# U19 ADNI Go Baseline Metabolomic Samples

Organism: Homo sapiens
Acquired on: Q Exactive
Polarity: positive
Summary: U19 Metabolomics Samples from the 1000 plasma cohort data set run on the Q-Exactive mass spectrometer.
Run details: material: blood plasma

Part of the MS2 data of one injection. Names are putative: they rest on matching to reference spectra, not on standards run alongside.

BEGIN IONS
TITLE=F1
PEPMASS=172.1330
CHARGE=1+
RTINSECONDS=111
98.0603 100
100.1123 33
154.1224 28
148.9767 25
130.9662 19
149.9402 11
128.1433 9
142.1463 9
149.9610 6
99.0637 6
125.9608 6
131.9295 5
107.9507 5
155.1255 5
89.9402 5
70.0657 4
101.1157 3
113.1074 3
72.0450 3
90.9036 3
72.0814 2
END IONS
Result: C9H18NO2+; most likely C9H17NO2 as [M+H]+. No structure assigned.
Chance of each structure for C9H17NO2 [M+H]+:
  16% 1-(3-hydroxy-3-methylbutyl)pyrrolidin-2-one, CC(C)(O)CCN1CCCC1=O
  84% something else
Peak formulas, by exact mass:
  154.1224 C9H16NO+
  128.1433 C8H18N+
  100.1123 C6H14N+
  98.0603 C5H8NO+

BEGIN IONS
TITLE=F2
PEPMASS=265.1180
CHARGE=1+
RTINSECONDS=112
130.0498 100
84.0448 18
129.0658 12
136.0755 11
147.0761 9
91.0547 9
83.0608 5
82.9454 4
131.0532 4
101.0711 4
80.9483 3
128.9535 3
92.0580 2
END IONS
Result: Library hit: Phenylacetylglutamine; C13H16N2O4; [M+H]+; NC(=O)CCC(NC(=O)Cc1ccccc1)C(=O)O.
Peak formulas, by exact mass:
  147.0761 C5H11N2O3+ from *NC(CCC(N)=O)C(=O)O
  136.0755 C8H10NO+ from *NC(=O)Cc1ccccc1
  130.0498 C5H8NO3+ from *C(CCC(N)=O)C(=O)O
  129.0658 C5H9N2O2+
  101.0711 C4H9N2O+
  91.0547 C7H7+ benzyl/tropylium
  84.0448 C4H6NO+
  83.0608 C4H7N2+

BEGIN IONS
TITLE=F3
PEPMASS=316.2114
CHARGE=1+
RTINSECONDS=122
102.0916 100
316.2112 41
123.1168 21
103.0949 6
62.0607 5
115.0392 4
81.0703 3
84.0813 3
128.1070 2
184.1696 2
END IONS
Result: C16H30NO5+; most likely C16H29NO5 as [M+H]+. No structure assigned. Class: Fatty Acyls.
Chance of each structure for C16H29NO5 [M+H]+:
  11% COC(=O)CCC(=O)OCCN1C(C)(C)CC(O)CC1(C)C
  3% CC1(C)CC(OC(=O)CCCC(=O)O)CC(C)(C)N1CCO (in silico)
  3% COC(=O)CCC(=O)OC1CC(C)(C)N(CCO)C(C)(C)C1 (in silico)
  83% something else
Peak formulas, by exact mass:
  316.2112 precursor
  123.1168 C9H15+
  115.0392 C5H7O3+
  102.0916 C5H12NO+
  62.0607 C2H8NO+

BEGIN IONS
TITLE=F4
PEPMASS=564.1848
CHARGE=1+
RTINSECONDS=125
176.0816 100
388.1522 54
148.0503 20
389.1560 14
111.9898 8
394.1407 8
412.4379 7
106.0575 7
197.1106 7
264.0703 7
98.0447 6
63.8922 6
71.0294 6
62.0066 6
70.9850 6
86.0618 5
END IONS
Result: C25H31ClN5O8+; most likely C25H30ClN5O8 as [M+H]+. No structure assigned.
Chance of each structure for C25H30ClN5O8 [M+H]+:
  21% O=C(O)C1OC(Oc2ccc(N3CCN(CCCn4nc5ccccn5c4=O)CC3)cc2Cl)C(O)C(O)C1O (in silico)
  79% something else
Peak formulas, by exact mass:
  388.1522 C18H27ClNO6+
  176.0816 C9H10N3O+
  148.0503 C7H6N3O+

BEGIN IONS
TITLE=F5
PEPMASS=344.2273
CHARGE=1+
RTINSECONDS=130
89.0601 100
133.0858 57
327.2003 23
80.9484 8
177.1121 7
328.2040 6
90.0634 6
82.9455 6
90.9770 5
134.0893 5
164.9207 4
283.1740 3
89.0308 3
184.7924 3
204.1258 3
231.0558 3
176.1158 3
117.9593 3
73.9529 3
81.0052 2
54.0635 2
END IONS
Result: C14H30O8, seen as [M+NH4]+; assigned to heptaethylene glycol, OCCOCCOCCOCCOCCOCCOCCO.
Chance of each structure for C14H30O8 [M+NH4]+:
  94% heptaethylene glycol, OCCOCCOCCOCCOCCOCCOCCO
  6% something else
Peak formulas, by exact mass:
  177.1121 C8H17O4+ from *CCOCCOCCOCCO
  133.0858 C6H13O3+ from *CCOCCOCCO
  89.0601 C4H9O2+ from *CCOCCO

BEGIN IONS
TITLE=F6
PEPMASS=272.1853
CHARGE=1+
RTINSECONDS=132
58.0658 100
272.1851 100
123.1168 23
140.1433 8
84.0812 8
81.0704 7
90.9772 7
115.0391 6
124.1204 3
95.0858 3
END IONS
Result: C14H26NO4+; most likely C14H25NO4 as [M+H]+. No structure assigned.
Chance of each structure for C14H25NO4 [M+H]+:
  25% COC(=O)CCC(=O)OC1CC(C)(C)NC(C)(C)C1
  23% CC1(C)CC(OC(=O)CCCC(=O)O)CC(C)(C)N1
  4% CC(CC(=O)OC1CC(C)(C)NC(C)(C)C1)C(=O)O
  48% something else
Peak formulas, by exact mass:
  272.1851 precursor
  140.1433 C9H18N+
  123.1168 C9H15+
  115.0391 C5H7O3+
  84.0812 C5H10N+
  81.0704 C6H9+
  58.0658 C3H8N+

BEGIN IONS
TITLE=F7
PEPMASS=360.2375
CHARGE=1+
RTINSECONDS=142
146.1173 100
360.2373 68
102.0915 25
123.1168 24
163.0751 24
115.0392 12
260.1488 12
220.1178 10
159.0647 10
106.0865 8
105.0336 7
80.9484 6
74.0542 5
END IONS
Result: Ion formula probably C18H34NO6+.
Peak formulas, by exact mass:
  360.2373 precursor
  260.1488 C12H22NO5+
  220.1178 C9H18NO5+
  163.0751 C10H11O2+
  159.0647 C7H11O4+
  146.1173 C7H16NO2+
  123.1168 C9H15+
  115.0392 C5H7O3+
  106.0865 C4H12NO2+
  105.0336 C7H5O+
  102.0915 C5H12NO+

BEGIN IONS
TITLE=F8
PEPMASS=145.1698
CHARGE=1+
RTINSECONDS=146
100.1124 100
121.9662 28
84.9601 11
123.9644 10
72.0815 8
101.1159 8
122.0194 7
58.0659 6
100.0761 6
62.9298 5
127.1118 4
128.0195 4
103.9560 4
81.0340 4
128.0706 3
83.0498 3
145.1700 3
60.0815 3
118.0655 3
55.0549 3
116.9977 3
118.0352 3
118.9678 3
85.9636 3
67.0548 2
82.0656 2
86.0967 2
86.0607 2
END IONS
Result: C8H21N2+; most likely C8H20N2 as [M+H]+. No structure assigned.
Chance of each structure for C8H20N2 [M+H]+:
  27% N,N'-diethylbutane-1,4-diamine, CCNCCCCNCC
  73% something else
Peak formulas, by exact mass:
  145.1700 precursor
  100.1124 C6H14N+
  72.0815 C4H10N+
  58.0659 C3H8N+
